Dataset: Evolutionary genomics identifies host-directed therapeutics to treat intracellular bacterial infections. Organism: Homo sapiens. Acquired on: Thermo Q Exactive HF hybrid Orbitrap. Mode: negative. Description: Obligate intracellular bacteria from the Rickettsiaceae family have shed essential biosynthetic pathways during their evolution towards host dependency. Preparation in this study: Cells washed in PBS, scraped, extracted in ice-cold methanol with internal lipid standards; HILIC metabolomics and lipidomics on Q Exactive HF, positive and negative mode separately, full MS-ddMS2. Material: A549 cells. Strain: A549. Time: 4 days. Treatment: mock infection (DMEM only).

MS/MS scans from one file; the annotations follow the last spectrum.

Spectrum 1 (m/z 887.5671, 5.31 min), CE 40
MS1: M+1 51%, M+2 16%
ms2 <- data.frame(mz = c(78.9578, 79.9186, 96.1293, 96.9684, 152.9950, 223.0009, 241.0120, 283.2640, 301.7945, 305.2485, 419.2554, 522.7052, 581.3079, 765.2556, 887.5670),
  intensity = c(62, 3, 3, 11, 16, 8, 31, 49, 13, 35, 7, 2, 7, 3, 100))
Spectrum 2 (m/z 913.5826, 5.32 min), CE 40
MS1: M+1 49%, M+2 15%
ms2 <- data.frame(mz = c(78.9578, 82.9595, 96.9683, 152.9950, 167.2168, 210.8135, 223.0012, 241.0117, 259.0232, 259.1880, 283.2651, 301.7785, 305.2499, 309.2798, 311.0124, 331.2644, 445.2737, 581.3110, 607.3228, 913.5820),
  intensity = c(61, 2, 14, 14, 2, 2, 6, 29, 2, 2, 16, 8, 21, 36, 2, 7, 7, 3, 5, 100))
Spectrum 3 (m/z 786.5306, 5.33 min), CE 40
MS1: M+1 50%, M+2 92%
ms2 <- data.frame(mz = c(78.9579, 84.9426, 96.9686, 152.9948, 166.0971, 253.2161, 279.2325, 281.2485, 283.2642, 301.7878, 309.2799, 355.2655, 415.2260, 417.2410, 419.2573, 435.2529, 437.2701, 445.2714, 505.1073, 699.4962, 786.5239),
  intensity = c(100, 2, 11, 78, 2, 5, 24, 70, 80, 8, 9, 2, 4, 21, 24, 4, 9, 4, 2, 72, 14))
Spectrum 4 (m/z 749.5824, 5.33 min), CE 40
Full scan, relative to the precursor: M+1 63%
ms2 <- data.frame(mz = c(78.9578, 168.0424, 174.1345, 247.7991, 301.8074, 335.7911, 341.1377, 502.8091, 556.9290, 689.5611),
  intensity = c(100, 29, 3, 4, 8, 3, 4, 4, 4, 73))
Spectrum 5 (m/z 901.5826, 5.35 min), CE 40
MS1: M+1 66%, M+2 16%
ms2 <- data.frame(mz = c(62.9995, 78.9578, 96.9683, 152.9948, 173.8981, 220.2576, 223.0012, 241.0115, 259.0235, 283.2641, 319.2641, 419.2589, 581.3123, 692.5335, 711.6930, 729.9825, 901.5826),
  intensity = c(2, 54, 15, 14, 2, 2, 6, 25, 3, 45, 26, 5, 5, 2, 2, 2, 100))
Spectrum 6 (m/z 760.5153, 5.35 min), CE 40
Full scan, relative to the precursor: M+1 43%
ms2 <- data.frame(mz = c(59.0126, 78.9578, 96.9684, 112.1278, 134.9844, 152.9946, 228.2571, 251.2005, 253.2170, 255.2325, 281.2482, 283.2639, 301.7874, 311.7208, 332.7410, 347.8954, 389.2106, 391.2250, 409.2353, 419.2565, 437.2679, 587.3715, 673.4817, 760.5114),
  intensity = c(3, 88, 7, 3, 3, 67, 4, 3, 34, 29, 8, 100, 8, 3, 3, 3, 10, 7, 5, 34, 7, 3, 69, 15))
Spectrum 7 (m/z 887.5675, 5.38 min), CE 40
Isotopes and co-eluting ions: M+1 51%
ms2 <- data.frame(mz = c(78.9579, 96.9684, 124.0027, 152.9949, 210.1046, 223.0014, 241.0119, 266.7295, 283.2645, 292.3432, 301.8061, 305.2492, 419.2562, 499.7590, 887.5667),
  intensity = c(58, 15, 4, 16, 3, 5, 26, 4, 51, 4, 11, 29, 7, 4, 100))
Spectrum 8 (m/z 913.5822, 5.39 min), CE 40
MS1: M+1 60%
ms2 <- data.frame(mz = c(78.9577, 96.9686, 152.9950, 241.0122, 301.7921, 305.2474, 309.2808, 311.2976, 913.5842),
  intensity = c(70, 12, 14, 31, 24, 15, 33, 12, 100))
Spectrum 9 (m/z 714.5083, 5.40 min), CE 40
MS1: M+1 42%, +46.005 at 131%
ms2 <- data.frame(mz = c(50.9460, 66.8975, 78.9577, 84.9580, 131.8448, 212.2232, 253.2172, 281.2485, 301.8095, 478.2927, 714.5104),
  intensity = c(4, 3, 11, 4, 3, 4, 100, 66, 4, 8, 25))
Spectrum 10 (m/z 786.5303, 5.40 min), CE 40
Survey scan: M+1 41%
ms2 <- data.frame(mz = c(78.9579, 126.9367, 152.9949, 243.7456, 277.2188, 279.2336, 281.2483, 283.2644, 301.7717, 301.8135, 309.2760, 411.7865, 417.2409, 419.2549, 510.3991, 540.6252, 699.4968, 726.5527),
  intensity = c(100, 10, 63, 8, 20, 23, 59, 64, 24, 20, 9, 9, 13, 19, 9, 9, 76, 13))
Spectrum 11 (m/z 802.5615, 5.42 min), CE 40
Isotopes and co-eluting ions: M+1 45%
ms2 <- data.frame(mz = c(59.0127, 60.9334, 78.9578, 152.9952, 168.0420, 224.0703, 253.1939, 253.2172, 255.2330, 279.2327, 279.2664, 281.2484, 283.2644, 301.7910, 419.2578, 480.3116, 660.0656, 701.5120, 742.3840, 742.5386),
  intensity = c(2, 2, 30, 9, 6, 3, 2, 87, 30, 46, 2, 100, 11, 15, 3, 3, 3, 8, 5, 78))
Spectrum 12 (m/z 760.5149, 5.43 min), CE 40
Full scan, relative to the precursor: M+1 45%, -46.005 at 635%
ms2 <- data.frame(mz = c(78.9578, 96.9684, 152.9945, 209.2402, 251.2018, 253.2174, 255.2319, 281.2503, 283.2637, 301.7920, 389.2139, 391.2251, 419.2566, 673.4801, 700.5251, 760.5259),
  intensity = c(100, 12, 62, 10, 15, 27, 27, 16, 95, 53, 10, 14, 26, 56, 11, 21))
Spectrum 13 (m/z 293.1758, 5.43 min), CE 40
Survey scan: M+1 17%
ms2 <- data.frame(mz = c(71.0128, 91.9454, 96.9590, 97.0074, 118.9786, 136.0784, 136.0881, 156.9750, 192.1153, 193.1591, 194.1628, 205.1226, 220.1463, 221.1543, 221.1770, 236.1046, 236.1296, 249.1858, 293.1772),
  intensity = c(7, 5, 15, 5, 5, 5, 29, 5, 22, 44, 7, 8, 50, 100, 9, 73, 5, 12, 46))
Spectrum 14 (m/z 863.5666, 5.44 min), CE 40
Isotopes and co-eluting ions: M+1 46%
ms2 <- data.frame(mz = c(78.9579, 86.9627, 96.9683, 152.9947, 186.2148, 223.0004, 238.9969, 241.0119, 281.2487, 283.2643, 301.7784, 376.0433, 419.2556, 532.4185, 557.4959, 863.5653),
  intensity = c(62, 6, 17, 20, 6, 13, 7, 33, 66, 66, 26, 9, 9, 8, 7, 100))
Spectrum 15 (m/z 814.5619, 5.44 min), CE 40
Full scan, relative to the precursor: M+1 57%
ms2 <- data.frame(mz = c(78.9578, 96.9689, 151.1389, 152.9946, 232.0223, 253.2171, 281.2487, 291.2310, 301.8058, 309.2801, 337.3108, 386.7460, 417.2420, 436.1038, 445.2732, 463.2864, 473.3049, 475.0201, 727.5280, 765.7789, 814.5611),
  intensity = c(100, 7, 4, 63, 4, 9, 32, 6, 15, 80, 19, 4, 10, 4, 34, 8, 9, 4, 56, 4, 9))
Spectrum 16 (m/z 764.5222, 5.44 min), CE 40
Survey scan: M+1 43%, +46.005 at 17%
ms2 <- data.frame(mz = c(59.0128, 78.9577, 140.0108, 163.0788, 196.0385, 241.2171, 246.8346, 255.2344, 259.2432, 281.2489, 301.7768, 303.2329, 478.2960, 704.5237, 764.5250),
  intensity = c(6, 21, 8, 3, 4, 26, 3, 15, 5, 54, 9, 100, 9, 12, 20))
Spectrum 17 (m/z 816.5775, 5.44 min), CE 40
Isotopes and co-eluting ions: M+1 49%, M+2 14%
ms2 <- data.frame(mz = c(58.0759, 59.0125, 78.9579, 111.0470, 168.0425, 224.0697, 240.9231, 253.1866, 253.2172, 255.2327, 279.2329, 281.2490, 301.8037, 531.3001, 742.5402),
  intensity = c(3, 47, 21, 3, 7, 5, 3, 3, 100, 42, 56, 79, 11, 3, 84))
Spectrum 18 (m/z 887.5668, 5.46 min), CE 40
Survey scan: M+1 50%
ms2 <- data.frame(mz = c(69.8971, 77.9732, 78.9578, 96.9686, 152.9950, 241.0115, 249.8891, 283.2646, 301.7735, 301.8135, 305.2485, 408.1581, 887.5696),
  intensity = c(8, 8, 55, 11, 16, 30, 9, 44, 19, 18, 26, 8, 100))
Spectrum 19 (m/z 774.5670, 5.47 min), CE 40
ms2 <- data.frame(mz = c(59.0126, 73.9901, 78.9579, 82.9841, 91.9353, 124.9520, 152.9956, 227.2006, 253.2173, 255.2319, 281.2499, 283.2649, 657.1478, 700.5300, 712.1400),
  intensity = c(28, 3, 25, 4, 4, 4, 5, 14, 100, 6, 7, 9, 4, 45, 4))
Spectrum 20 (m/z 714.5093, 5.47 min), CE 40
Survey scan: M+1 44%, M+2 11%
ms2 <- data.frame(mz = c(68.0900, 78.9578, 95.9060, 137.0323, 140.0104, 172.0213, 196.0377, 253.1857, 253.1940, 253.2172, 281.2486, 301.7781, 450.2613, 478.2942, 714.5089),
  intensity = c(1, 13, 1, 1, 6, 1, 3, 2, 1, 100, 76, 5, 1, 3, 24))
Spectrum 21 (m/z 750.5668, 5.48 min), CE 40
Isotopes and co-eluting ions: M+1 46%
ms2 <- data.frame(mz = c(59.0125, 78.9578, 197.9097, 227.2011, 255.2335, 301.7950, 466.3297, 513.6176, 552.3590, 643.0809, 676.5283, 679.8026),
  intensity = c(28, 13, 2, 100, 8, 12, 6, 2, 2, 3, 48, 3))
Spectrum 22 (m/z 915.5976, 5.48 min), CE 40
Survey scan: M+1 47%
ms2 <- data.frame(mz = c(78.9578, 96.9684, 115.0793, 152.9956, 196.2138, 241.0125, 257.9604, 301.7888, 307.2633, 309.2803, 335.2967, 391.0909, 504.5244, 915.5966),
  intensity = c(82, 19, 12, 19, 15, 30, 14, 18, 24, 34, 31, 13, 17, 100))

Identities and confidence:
1 (887.5671): [M-H]- of PI 18:0_20:3, C47H85O13P (rule-based lipid annotation).
Peak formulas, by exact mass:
- m/z 887.5670 precursor
- m/z 581.3079 C27H50O11P-
- m/z 419.2554 C21H40O6P-
- m/z 305.2485 C20H33O2-
- m/z 283.2640 C18H35O2-
- m/z 241.0120 C6H10O8P-
- m/z 223.0009 C6H8O7P-
- m/z 152.9950 C3H6O5P-
2 (913.5826): Level 3: PI 40:4 | C49H87O13P | [M-H]-.
Peak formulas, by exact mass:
- m/z 913.5820 precursor
- m/z 445.2737 C30H37O3-
- m/z 331.2644 C22H35O2-
- m/z 309.2798 C20H37O2-
- m/z 241.0117 C6H10O8P-
- m/z 223.0012 C6H8O7P-
- m/z 152.9950 C3H6O5P-
3 (786.5306): Fragments are those of a phosphatidylserine. Mass fits PS 36:2, C42H78NO10P, as [M-H]-. Sum composition; the individual chains are not resolved.
Peak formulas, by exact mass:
- m/z 786.5239 precursor
- m/z 699.4962 C39H72O8P- (C3H5NO2 lost)
- m/z 419.2573 C21H40O6P-
- m/z 417.2410 C21H38O6P-
- m/z 415.2260 C21H36O6P-
- m/z 309.2799 C20H37O2-
- m/z 283.2642 C18H35O2-
- m/z 281.2485 C18H33O2-
- m/z 279.2325 C18H31O2-
- m/z 253.2161 C16H29O2-
- m/z 152.9948 C3H6O5P-
- m/z 96.9686 H2O4P-
4 (749.5824): SM 34:0;O2, C39H81N2O6P, [M+HCOO]-; sphingomyelin by its class-specific fragments. Only the total of carbons and double bonds is known.
Peak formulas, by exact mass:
- m/z 689.5611 C38H78N2O6P- (C2H4O2 lost)
- m/z 168.0424 C4H11NO4P-
5 (901.5826): Lipid: PI 18:0_21:3 (C48H87O13P, [M-H]-).
Peak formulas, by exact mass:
- m/z 901.5826 precursor
- m/z 419.2589 C28H35O3-
- m/z 319.2641 C21H35O2-
- m/z 283.2641 C18H35O2-
- m/z 241.0115 C6H10O8P-
- m/z 223.0012 C6H8O7P-
- m/z 152.9948 C3H6O5P-
6 (760.5153): Fragments are those of a phosphatidylserine. Mass fits PS 16:1_18:0, C40H76NO10P, as [M-H]-. Chain lengths come from the fragments; sn-positions and double-bond positions are open.
Peak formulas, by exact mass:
- m/z 760.5114 precursor
- m/z 673.4817 C37H70O8P- (C3H5NO2 lost)
- m/z 437.2679 C21H42O7P-
- m/z 419.2565 C21H40O6P-
- m/z 409.2353 C19H38O7P-
- m/z 391.2250 C19H36O6P-
- m/z 283.2639 C18H35O2-
- m/z 281.2482 C18H33O2-
- m/z 255.2325 C16H31O2-
- m/z 253.2170 C16H29O2-
7 (887.5675): phosphatidylinositol; PI 18:0_20:3; C47H85O13P; [M-H]-. Double-bond positions are not determined.
Peak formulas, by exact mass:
- m/z 887.5667 precursor
- m/z 419.2562 C21H40O6P-
- m/z 305.2492 C20H33O2-
- m/z 283.2645 C18H35O2-
- m/z 241.0119 C6H10O8P-
- m/z 223.0014 C6H8O7P-
- m/z 152.9949 C3H6O5P-
8 (913.5822): phosphatidylinositol; PI 20:1_20:3; C49H87O13P; [M-H]-.
Peak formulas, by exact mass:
- m/z 913.5842 precursor
- m/z 305.2474 C20H33O2-
- m/z 241.0122 C6H10O8P-
- m/z 152.9950 C3H6O5P-
- m/z 96.9686 H2O4P-
9 (714.5083): Likely formula C39H74NO8P ([M-H]-, ion C39H73NO8P-).
Peak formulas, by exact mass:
- m/z 714.5104 precursor
- m/z 478.2927 C23H45NO7P-
- m/z 281.2485 C18H33O2-
- m/z 253.2172 C16H29O2-
10 (786.5303): [M-H]- of PS 36:2, C42H78NO10P (rule-based lipid annotation).
Peak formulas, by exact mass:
- m/z 699.4968 C39H72O8P- (C3H5NO2 lost)
- m/z 417.2409 C21H38O6P-
- m/z 283.2644 C18H35O2-
- m/z 281.2483 C18H33O2-
- m/z 279.2336 C18H31O2-
- m/z 152.9949 C3H6O5P-
11 (802.5615): PC 34:2, C42H80NO8P, [M+HCOO]-; phosphatidylcholine by its class-specific fragments.
Peak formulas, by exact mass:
- m/z 742.5386 C41H77NO8P- (C2H4O2 lost)
- m/z 701.5120 C39H74O8P-
- m/z 283.2644 C18H35O2-
- m/z 281.2484 C18H33O2-
- m/z 279.2327 C18H31O2-
- m/z 255.2330 C16H31O2-
- m/z 253.2172 C16H29O2-
- m/z 168.0420 C4H11NO4P-
- m/z 152.9952 C3H6O5P-
12 (760.5149): [M-H]- of PS 16:1_18:0, C40H76NO10P (rule-based lipid annotation).
Peak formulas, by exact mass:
- m/z 673.4801 C37H70O8P- (C3H5NO2 lost)
- m/z 419.2566 C21H40O6P-
- m/z 391.2251 C19H36O6P-
- m/z 283.2637 C18H35O2-
- m/z 255.2319 C16H31O2-
- m/z 253.2174 C16H29O2-
- m/z 251.2018 C16H27O2-
13 (293.1758): The ion is best explained as C17H25O4-.
Peak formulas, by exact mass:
- m/z 293.1772 precursor
- m/z 249.1858 C16H25O2- (CO2 lost)
- m/z 236.1046 C13H16O4-•
- m/z 221.1543 C14H21O2- (C3H4O2 lost)
- m/z 220.1463 C14H20O2-•
- m/z 205.1226 C13H17O2- (C4H8O2 lost)
- m/z 193.1591 C13H21O-
- m/z 192.1153 C12H16O2-•
- m/z 71.0128 C3H3O2-
14 (863.5666): Fragments are those of a phosphatidylinositol. Mass fits PI 18:0_18:1, C45H85O13P, as [M-H]-. Double-bond positions are not determined.
Peak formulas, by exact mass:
- m/z 863.5653 precursor
- m/z 419.2556 C21H40O6P-
- m/z 283.2643 C18H35O2-
- m/z 281.2487 C18H33O2-
- m/z 241.0119 C6H10O8P-
- m/z 238.9969 C6H8O8P-
- m/z 223.0004 C6H8O7P-
- m/z 152.9947 C3H6O5P-
15 (814.5619): PS 18:1_20:1, C44H82NO10P, [M-H]-; phosphatidylserine by its class-specific fragments. Double-bond positions are not determined.
Peak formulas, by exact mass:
- m/z 814.5611 precursor
- m/z 727.5280 C41H76O8P- (C3H5NO2 lost)
- m/z 337.3108 C22H41O2-
- m/z 309.2801 C20H37O2-
- m/z 281.2487 C18H33O2-
- m/z 253.2171 C16H29O2-
- m/z 96.9689 H2O4P-
16 (764.5222): PE 18:1_20:4, C43H76NO8P, [M-H]-; phosphatidylethanolamine by its class-specific fragments.
Peak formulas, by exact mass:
- m/z 764.5250 precursor
- m/z 303.2329 C20H31O2-
- m/z 281.2489 C18H33O2-
- m/z 259.2432 C19H31-
- m/z 241.2171 C15H29O2-
- m/z 196.0385 C5H11NO5P-
- m/z 140.0108 C2H7NO4P-
17 (816.5775): Level 3: PC 34:2 | C42H80NO8P | [M+CH3COO]-.
Peak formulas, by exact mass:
- m/z 742.5402 C41H77NO8P- (C3H6O2 lost)
- m/z 281.2490 C18H33O2-
- m/z 279.2329 C18H31O2-
- m/z 255.2327 C16H31O2-
- m/z 253.2172 C16H29O2-
- m/z 224.0697 C7H15NO5P-
- m/z 168.0425 C4H11NO4P-
18 (887.5668): PI 18:0_20:3, C47H85O13P, [M-H]-; phosphatidylinositol by its class-specific fragments.
Peak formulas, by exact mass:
- m/z 887.5696 precursor
- m/z 408.1581 C24H24O6-•
- m/z 305.2485 C20H33O2-
- m/z 283.2646 C18H35O2-
- m/z 241.0115 C6H10O8P-
- m/z 152.9950 C3H6O5P-
- m/z 96.9686 H2O4P-
19 (774.5670): Likely formula C40H78NO7P ([M+CH3COO]-, ion C42H81NO9P-).
Peak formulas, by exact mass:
- m/z 700.5300 C39H75NO7P- (C3H6O2 lost)
- m/z 283.2649 C18H35O2-
- m/z 255.2319 C16H31O2-
- m/z 253.2173 C16H29O2-
- m/z 227.2006 C14H27O2-
- m/z 152.9956 C3H6O5P-
20 (714.5093): Level 3: PE 16:1_18:1 | C39H74NO8P | [M-H]-. Double-bond positions are not determined.
Peak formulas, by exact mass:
- m/z 714.5089 precursor
- m/z 281.2486 C18H33O2-
- m/z 253.2172 C16H29O2-
21 (750.5668): Likely formula C38H78NO7P ([M+CH3COO]-, ion C40H81NO9P-). Likely class: Glycerophospholipids.
Peak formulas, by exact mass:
- m/z 676.5283 C37H75NO7P- (C3H6O2 lost)
- m/z 466.3297 C23H49NO6P-
- m/z 255.2335 C16H31O2-
- m/z 227.2011 C14H27O2-
22 (915.5976): Head-group and chain ions give phosphatidylinositol: PI 20:1_20:2, C49H89O13P, [M-H]-. Double-bond positions are not determined.
Peak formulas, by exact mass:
- m/z 915.5966 precursor
- m/z 309.2803 C20H37O2-
- m/z 307.2633 C20H35O2-
- m/z 241.0125 C6H10O8P-
- m/z 152.9956 C3H6O5P-
